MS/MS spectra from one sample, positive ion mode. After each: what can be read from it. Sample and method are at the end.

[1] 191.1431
strong (>30%): 121.0649 [C8H9O+ (C5H10 lost)] 107.0493 [C7H7O+ (C6H12 lost)]
medium (5-30%): 149.0973 [C10H13O+ (C3H6 lost)] 135.0807 [C9H11O+ (C4H8 lost)] 93.0706 [C7H9+ (C6H10O lost)] 84.9599
weak (<5%): 152.0521 149.0302 108.0533 102.9708
-> Composition C13H19O+; not identified further. Estimated probability 1.00. Observed at 10.9 min.

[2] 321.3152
strong (>30%): 121.1022 [C9H13+] 109.1014 [C8H13+] 97.1014 [C7H13+] 95.0858 [C7H11+] 83.0858 [C6H11+] 81.0706 [C6H9+]
medium (5-30%): 135.1170 [C10H15+] 111.1170 [C8H15+] 107.0864 [C8H11+] 93.0701 [C7H9+]
-> Composition C22H41O+; not identified further. May be an in-source fragment. Estimated probability 1.00. Observed at 11.5 min.

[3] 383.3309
strong (>30%): 365.3206 [C27H41+ (H2O lost)] 239.1796 [C18H23+] 225.1640 [C17H21+] 213.1640 [C16H21+] 211.1484 [C16H19+] 199.1484 [C15H19+] 197.1327 [C15H17+] 185.1327 [C14H17+] 159.1171 [C12H15+] 157.1014 [C12H13+]
-> Composition C27H43O+; not identified further. Estimated probability 1.00. Observed at 10.8 min.
Chance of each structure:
CC(C)CCCC(C)C1CC=C2C3=C(CCC21C)C1(C)CCC(O)CC1=CC3 as [M+H]+ (0.08)
CC(C)CCCC(C)C1CCC2C3C(O)C=C4CC(O)CCC4(C)C3CC(O)C12C as [M+H-2H2O]+ (0.06)
none of these (0.86)

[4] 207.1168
strong (>30%): 129.0701 [C10H9+ (C6H6 lost)] 91.0550 [C7H7+] 84.9605
medium (5-30%): 178.0779 [C14H10+•] 128.0631 [C10H8+•] 105.0708 [C8H9+]
weak (<5%): 179.0862 [C14H11+ (C2H4 lost)] 108.0532 107.0498 102.9711
-> Composition C16H15+; not identified further. Estimated probability 1.00. Observed at 10.0 min.

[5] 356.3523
strong (>30%): 356.3526 [C22H46NO2+ precursor]
medium (5-30%): 338.3421 [C22H44NO+ (H2O lost)] 106.0865 [C4H12NO2+] 102.0916 [C5H12NO+] 88.0765 [C4H10NO+]
weak (<5%): 339.3465 312.3263 [C20H42NO+ (C2H4O lost)] 97.1014 [C7H13+] 90.9769 83.0863 [C6H11+]
-> Composition C22H46NO2+; not identified further. Estimated probability 1.00. Observed at 10.0 min.
Chance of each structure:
n-oleyldiethanolamine, CCCCCCCCC=CCCCCCCCCN(CCO)CCO as [M+H]+ (0.49)
16-cyclohexylhexadecanoic acid, O=C(O)CCCCCCCCCCCCCCCC1CCCCC1 as [M+NH4]+ (0.14)
none of these (0.37)

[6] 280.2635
strong (>30%): 149.0235 109.1021 [C8H13+] 97.1020 [C7H13+] 95.0863 [C7H11+] 81.0706 [C6H9+]
medium (5-30%): 123.1180 [C9H15+] 121.1022 [C9H13+] 107.0864 [C8H11+] 105.0707 [C8H9+] 93.0706 [C7H9+]
-> Composition C18H34NO+; not identified further. Estimated probability 0.99. Observed at 11.4 min.

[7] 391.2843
strong (>30%): 149.0235 [C8H5O3+]
medium (5-30%): 355.2634 [C24H35O2+ (2 H2O lost)] 213.1638 [C16H21+] 161.1327 [C12H17+] 159.1170 [C12H15+] 147.1180 [C11H15+] 145.1024 [C11H13+]
weak (<5%): 133.1023 [C10H13+] 119.0858 [C9H11+] 107.0857 [C8H11+]
-> Composition C24H39O4+; not identified further. Estimated probability 0.99. Observed at 10.2 min.

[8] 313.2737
strong (>30%): 109.1014 [C8H13+] 95.0858 [C7H11+] 85.1020 [C6H13+] 81.0706 [C6H9+]
medium (5-30%): 123.1171 [C9H15+] 103.0756 [C5H11O2+] 97.1020 [C7H13+] 89.0605 83.0863 [C6H11+] 79.0550 [C6H7+]
-> Composition C19H37O3+; not identified further. Estimated probability 1.00. Observed at 11.6 min.

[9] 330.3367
strong (>30%): 330.3370 [C20H44NO2+ precursor]
medium (5-30%): 312.3263 [C20H42NO+ (H2O lost)] 106.0865 102.0916 88.0760
weak (<5%): 313.3292 286.3107 [C18H40NO+ (C2H4O lost)] 268.3002 [C18H38N+ (C2H6O2 lost)] 85.1012
-> Composition C20H44NO2+; not identified further. Estimated probability 1.00. Observed at 9.9 min.

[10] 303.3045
strong (>30%): 149.1334 [C11H17+] 135.1179 [C10H15+] 121.1014 [C9H13+] 109.1019 [C8H13+] 107.0864 [C8H11+] 95.0863 [C7H11+] 93.0707 [C7H9+] 81.0704 [C6H9+]
medium (5-30%): 131.8324 95.0832
-> Composition C22H39+; not identified further. May be an in-source fragment. Estimated probability 0.96. Observed at 11.6 min.

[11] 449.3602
strong (>30%): 449.3604 [C26H50NaO4+ precursor] 309.2037 [C16H30NaO4+]
weak (<5%): 413.0595 310.2069 169.0472 95.8592 90.9767 81.0702 50.9056
-> Likely formula C26H50O4 ([M+Na]+, ion C26H50NaO4+). Estimated probability 0.99. Observed at 10.8 min.
Chance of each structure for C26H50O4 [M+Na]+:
bis(8-methylnonyl) hexanedioate, CC(C)CCCCCCCOC(=O)CCCCC(=O)OCCCCCCCC(C)C (0.24)
bis(2-propylheptyl) hexanedioate, CCCCCC(CCC)COC(=O)CCCCC(=O)OCC(CCC)CCCCC (0.13)
bis(2-ethyloctyl) hexanedioate, CCCCCCC(CC)COC(=O)CCCCC(=O)OCC(CC)CCCCCC (0.05)
bis(5-methyl-2-propan-2-ylhexyl) hexanedioate, CC(C)CCC(COC(=O)CCCCC(=O)OCC(CCC(C)C)C(C)C)C(C)C (0.04)
none of these (0.54)

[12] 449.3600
strong (>30%): 449.3604 [C26H50NaO4+ precursor] 309.2038 [C16H30NaO4+]
medium (5-30%): 417.2638 90.9774
weak (<5%): 268.8549 251.0140 123.1177 [C9H15+] 92.9012 71.9101 51.9992
-> Likely formula C26H50O4 ([M+Na]+, ion C26H50NaO4+). Estimated probability 0.94. Observed at 11.0 min.
Chance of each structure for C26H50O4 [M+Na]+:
bis(8-methylnonyl) hexanedioate, CC(C)CCCCCCCOC(=O)CCCCC(=O)OCCCCCCCC(C)C (0.10)
didecyl hexanedioate, CCCCCCCCCCOC(=O)CCCCC(=O)OCCCCCCCCCC (0.05)
none of these (0.85)

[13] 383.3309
strong (>30%): 365.3205 [C27H41+ (H2O lost)] 239.1796 [C18H23+] 225.1641 [C17H21+] 213.1643 [C16H21+] 211.1481 [C16H19+] 199.1480 [C15H19+] 197.1325 [C15H17+] 183.1171 [C14H15+] 159.1170 [C12H15+] 157.1013 [C12H13+]
-> Composition C27H43O+; not identified further. Class: Steroids and steroid derivatives. Estimated probability 1.00. Observed at 10.7 min.
Chance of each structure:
CC(C)CCCC(C)C1CC=C2C3=C(CCC21C)C1(C)CCC(O)CC1=CC3 as [M+H]+ (0.08)
CC(C)CCCC(C)C1CCC2C3C(O)C=C4CC(O)CCC4(C)C3CC(O)C12C as [M+H-2H2O]+ (0.06)
none of these (0.86)

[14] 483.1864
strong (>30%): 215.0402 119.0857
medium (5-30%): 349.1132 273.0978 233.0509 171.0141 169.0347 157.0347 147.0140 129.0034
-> Unknown. Observed at 9.8 min.

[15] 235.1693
strong (>30%): 235.1694 [C15H23O2+ precursor] 179.1068 [C11H15O2+ (C4H8 lost)]
medium (5-30%): 123.0442 [C7H7O2+]
weak (<5%): 219.1384 180.1101 163.0753 [C10H11O2+ (C5H12 lost)] 95.0495 84.9599
-> Composition C15H23O2+; not identified further. Estimated probability 1.00. Observed at 10.1 min.

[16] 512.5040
strong (>30%): 512.5046 [C32H66NO3+ precursor] 283.2636 [C18H35O2+] 256.2639 [C16H34NO+]
medium (5-30%): 284.2669 274.2744 [C16H36NO2+] 257.2672
weak (<5%): 311.2948 228.2325 [C14H30NO+] 102.0916 [C5H12NO+]
-> Composition C32H66NO3+; not identified further. Estimated probability 0.94. Observed at 11.2 min.

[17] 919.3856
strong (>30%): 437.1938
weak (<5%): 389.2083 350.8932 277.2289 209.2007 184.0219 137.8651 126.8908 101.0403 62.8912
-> No confident match or formula. Observed at 9.8 min.

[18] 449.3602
strong (>30%): 449.3605 [C26H50NaO4+ precursor]
medium (5-30%): 417.2607 309.2038 [C16H30NaO4+] 90.9774
weak (<5%): 379.8475 314.7441 126.9823 115.1405 95.0862 [C7H11+]
-> Likely formula C26H50O4 ([M+Na]+, ion C26H50NaO4+). Estimated probability 0.96. Observed at 10.9 min.
Chance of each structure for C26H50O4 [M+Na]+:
bis(8-methylnonyl) hexanedioate, CC(C)CCCCCCCOC(=O)CCCCC(=O)OCCCCCCCC(C)C (0.10)
didecyl hexanedioate, CCCCCCCCCCOC(=O)CCCCC(=O)OCCCCCCCCCC (0.05)
none of these (0.85)

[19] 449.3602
strong (>30%): 449.3605 [C26H50NaO4+ precursor] 309.2038 [C16H30NaO4+]
weak (<5%): 368.3539 311.2947 [C20H39O2+] 310.2073 202.1069 169.0468 [C6H10NaO4+] 102.0915 90.9768
-> Likely formula C26H50O4 ([M+Na]+, ion C26H50NaO4+). Class: Fatty Acyls. Estimated probability 0.98. Observed at 10.8 min.
Chance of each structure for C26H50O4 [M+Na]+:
bis(8-methylnonyl) hexanedioate, CC(C)CCCCCCCOC(=O)CCCCC(=O)OCCCCCCCC(C)C (0.24)
bis(2-propylheptyl) hexanedioate, CCCCCC(CCC)COC(=O)CCCCC(=O)OCC(CCC)CCCCC (0.13)
bis(2-ethyloctyl) hexanedioate, CCCCCCC(CC)COC(=O)CCCCC(=O)OCC(CC)CCCCCC (0.05)
bis(5-methyl-2-propan-2-ylhexyl) hexanedioate, CC(C)CCC(COC(=O)CCCCC(=O)OCC(CCC(C)C)C(C)C)C(C)C (0.04)
none of these (0.54)

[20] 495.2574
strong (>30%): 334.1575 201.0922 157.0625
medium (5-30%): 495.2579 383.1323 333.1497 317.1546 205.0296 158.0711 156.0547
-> Not annotated. Observed at 10.7 min.

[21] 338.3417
strong (>30%): 338.3447 [C22H44NO+ precursor] 256.2635 [C16H34NO+ (C6H10 lost)] 135.1171 [C10H15+] 121.1023 [C9H13+] 111.1176 [C8H15+] 109.1014 [C8H13+] 97.1014 [C7H13+] 95.0857 [C7H11+] 83.0862 [C6H11+] 81.0706 [C6H9+]
-> Composition C22H44NO+; not identified further. Class: Fatty Acyls. Estimated probability 1.00. Observed at 10.1 min.

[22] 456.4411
strong (>30%): 337.2053 283.2634 [C18H35O2+] 200.2010 [C12H26NO+]
medium (5-30%): 456.4471 [C28H58NO3+ precursor] 355.2156 102.0922 88.0762
weak (<5%): 369.2330 284.2963 [C18H38NO+] 284.2686
-> Composition C28H58NO3+; not identified further. Estimated probability 0.93. Observed at 10.6 min.

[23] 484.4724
strong (>30%): 283.2634 [C18H35O2+] 256.2637 [C16H34NO+] 255.2321 [C16H31O2+] 228.2324 [C14H30NO+]
medium (5-30%): 484.4728 [C30H62NO3+ precursor] 284.2947 [C18H38NO+] 274.2742 [C16H36NO2+] 256.2354 227.2007 [C14H27O2+] 102.0916 [C5H12NO+]
-> Ion formula probably C30H62NO3+. Estimated probability 0.75. Observed at 10.8 min.

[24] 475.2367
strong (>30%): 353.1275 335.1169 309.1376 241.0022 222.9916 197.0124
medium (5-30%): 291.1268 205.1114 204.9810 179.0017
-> Unknown. Observed at 9.9 min.

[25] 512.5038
strong (>30%): 512.5041 [C32H66NO3+ precursor] 311.2946 [C20H39O2+] 283.2634 [C18H35O2+] 256.2637 [C16H34NO+] 228.2324 [C14H30NO+]
medium (5-30%): 312.2981 284.2665 257.2670 246.2429 [C14H32NO2+] 102.0916 [C5H12NO+]
-> Composition C32H66NO3+; not identified further. Estimated probability 0.94. Observed at 11.3 min.

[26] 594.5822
strong (>30%): 594.5825 [C38H76NO3+ precursor] 338.3419 [C22H44NO+] 283.2632 [C18H35O2+]
medium (5-30%): 356.3518 339.3451 284.2670 88.0759 [C4H10NO+]
weak (<5%): 392.0315 102.0914 90.9765
-> Composition C38H76NO3+; not identified further. Estimated probability 0.98. Observed at 10.4 min.

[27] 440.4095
strong (>30%): 340.3213 [C21H42NO2+] 283.2634 [C18H35O2+]
medium (5-30%): 440.4102 [C27H54NO3+ precursor] 341.3247 300.2899 [C18H38NO2+] 123.1169 [C9H15+] 102.0916 [C5H12NO+] 85.0650 [C5H9O+]
weak (<5%): 284.2670 84.0810
-> Likely formula C27H53NO3 ([M+H]+, ion C27H54NO3+). Estimated probability 0.97. Observed at 10.2 min.
Chance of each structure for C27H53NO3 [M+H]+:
CCCCCCCCCCCCCCCC(=O)OCCN1C(C)(C)CC(O)CC1(C)C (in silico) (0.20)
none of these (0.80)

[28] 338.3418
strong (>30%): 135.1170 [C10H15+] 121.1014 [C9H13+] 114.0915 [C6H12NO+] 111.1170 111.0806 [C7H11O+] 109.1014 [C8H13+] 107.0857 [C8H11+] 100.0759 [C5H10NO+] 97.1014 [C7H13+] 81.0701
-> Tentative: FA 22:1 amide (C22H43NO, [M+H]+). The chain is known only by its carbons and double bonds. Observed at 11.4 min.

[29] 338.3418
strong (>30%): 149.1327 [C11H17+] 135.1171 [C10H15+] 121.1014 [C9H13+] 111.1171 [C8H15+] 111.0807 [C7H11O+] 109.1022 [C8H13+] 107.0858 [C8H11+] 100.0766 [C5H10NO+] 97.1015 [C7H13+] 97.0657 [C6H9O+]
-> Composition C22H44NO+; not identified further. May be an in-source fragment. Estimated probability 1.00. Observed at 11.6 min.

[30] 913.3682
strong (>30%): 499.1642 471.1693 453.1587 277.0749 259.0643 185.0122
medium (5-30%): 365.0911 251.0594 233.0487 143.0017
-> Not annotated. Observed at 9.7 min.

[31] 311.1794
strong (>30%): 105.0701 [C8H9+] 91.0544 [C7H7+]
medium (5-30%): 205.1013 [C16H13+] 193.1027 115.0552 [C9H7+]
weak (<5%): 219.1183 204.0948 178.0784 167.0869 [C13H11+] 143.0862
-> Formula only (level 4): ion C24H23+; adduct uncertain. Observed at 10.5 min.

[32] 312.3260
strong (>30%): 312.3262 [C20H42NO+ precursor]
medium (5-30%): 116.1080 [C6H14NO+] 102.0922 [C5H12NO+] 88.0760 [C4H10NO+]
weak (<5%): 231.8235 164.9232 130.1232 [C7H16NO+] 100.0764 [C5H10NO+] 97.1019 [C7H13+] 90.9773
-> Likely formula C20H41NO ([M+H]+, ion C20H42NO+). Estimated probability 0.95. Observed at 11.2 min.
Chance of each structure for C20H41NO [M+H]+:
Icosanamide, CCCCCCCCCCCCCCCCCCCC(N)=O (0.22)
N-octadecylacetamide, CCCCCCCCCCCCCCCCCCNC(C)=O (0.04)
none of these (0.74)

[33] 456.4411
strong (>30%): 256.2636 [C16H34NO+] 255.2320 [C16H31O2+] 228.2323 [C14H30NO+] 227.2007 [C14H27O2+]
medium (5-30%): 456.4411 [C28H58NO3+ precursor] 355.2165 274.2747 [C16H36NO2+] 257.2666 102.0916 [C5H12NO+] 88.0759 [C4H10NO+]
-> Ion formula probably C28H58NO3+. Estimated probability 0.83. Observed at 10.5 min.

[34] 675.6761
strong (>30%): 338.3419 [C22H44NO+] 321.3154 [C22H41O+] 303.3048 [C22H39+] 149.1326 [C11H17+] 135.1170 [C10H15+] 121.1013 [C9H13+] 114.0915 [C6H12NO+] 111.1170 [C8H15+] 109.1014 [C8H13+] 97.1014 [C7H13+]
-> Composition C44H87N2O2+; not identified further. Estimated probability 0.99. Observed at 11.5 min.

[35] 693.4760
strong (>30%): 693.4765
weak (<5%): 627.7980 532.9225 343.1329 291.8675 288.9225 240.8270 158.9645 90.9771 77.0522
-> No annotation. Observed at 11.3 min.

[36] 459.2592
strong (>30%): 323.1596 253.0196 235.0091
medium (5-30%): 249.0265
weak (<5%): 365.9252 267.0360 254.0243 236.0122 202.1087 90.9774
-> No annotation. Observed at 10.0 min.

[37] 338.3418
strong (>30%): 135.1171 [C10H15+] 121.1015 [C9H13+] 114.0916 [C6H12NO+] 111.1171 [C8H15+] 111.0807 [C7H11O+] 109.1015 [C8H13+] 107.0858 [C8H11+] 100.0760 [C5H10NO+] 97.1015 [C7H13+] 97.0651 [C6H9O+]
-> Composition C22H44NO+; not identified further. May be an in-source fragment. Estimated probability 1.00. Observed at 11.5 min.

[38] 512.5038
strong (>30%): 512.5042 [C32H66NO3+ precursor] 283.2634 [C18H35O2+] 256.2637 [C16H34NO+] 228.2322 [C14H30NO+]
medium (5-30%): 311.2944 [C20H39O2+] 284.2673 257.2675 203.0225 102.0918 [C5H12NO+] 88.0762 [C4H10NO+]
-> Composition C32H66NO3+; not identified further. Class: Fatty Acyls. Estimated probability 0.94. Observed at 11.3 min.

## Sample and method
Mass spectrometer: Thermo Fusion
Material: metabolite standards
Run type: standard
Data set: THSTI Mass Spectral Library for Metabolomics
